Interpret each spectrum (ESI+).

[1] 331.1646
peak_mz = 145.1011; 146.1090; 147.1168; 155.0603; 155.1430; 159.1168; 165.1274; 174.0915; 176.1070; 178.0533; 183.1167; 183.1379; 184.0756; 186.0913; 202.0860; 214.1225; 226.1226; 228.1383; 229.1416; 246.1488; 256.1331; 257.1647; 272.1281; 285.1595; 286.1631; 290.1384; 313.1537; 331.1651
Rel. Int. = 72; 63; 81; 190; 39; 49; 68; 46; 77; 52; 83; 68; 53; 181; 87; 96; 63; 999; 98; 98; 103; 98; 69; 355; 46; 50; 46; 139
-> Fragment formulas: 285.1595 C17H21N2O2+, 228.1383 C15H18NO+, 155.0603 C10H7N2+. Ion C18H23N2O4+, likely [M+H]+ of C18H22N2O4; structure open. RT = 4.4 min

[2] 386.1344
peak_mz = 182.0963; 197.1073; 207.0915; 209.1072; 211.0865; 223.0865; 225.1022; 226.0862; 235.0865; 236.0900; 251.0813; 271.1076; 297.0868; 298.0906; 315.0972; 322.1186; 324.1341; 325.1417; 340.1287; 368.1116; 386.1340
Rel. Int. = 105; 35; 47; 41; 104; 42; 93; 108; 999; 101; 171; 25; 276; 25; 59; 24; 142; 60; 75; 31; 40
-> Fragments: 297.0868 C16H13N2O4+, 235.0865 C15H11N2O+. Ion C19H20N3O6+, likely [M+H]+ of C19H19N3O6; structure open. RT = 4.3 min

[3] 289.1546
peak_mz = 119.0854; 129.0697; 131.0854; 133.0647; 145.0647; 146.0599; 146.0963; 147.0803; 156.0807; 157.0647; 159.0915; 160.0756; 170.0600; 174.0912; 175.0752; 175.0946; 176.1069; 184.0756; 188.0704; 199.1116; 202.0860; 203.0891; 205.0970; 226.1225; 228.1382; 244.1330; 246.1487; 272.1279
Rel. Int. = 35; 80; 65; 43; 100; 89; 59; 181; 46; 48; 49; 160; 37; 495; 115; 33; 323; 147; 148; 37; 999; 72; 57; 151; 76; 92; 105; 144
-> Assigned ions: 202.0860 C12H12NO2+, 176.1069 C11H14NO+, 174.0912 C11H12NO+, 147.0803 C10H11O+. Ion C16H21N2O3+, likely [M+H]+ of C16H20N2O3; structure open. RT = 4.4 min

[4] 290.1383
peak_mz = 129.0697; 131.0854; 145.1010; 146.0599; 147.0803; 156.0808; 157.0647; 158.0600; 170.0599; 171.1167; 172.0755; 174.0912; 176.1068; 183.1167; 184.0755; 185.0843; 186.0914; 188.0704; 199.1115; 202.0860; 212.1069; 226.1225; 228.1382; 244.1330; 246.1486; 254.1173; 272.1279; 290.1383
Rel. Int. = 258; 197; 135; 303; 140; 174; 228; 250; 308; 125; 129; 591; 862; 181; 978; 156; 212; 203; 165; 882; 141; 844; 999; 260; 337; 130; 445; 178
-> Fragments: 228.1382 C15H18NO+, 184.0755 C12H10NO+. Level 4: C16H19NO4 | [M+H]+. RT = 4.3 min

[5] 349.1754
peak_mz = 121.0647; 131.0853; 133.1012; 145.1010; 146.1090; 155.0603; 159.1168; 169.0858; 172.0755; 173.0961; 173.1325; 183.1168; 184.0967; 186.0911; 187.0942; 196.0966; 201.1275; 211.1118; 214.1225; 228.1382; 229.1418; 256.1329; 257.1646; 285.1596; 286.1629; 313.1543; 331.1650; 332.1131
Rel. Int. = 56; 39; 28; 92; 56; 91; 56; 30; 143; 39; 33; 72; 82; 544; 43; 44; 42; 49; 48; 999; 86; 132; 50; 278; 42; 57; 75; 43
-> Main product ions: 228.1382 C15H18NO+, 186.0911 C12H12NO+. Ion C18H25N2O5+, likely [M+H]+ of C18H24N2O5; structure open. RT = 4.2 min

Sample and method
Organism: Streptomyces sp.
Instrument: Q Exactive
Study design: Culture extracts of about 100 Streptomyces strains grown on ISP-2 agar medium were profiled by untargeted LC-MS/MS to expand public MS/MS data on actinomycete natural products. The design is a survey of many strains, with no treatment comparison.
Sample: time: 14 days; extract: methanol; material: culture extract; method: C18 reversed phase, positive mode DDA, Q Exactive; medium: ISP-2 agar
Title: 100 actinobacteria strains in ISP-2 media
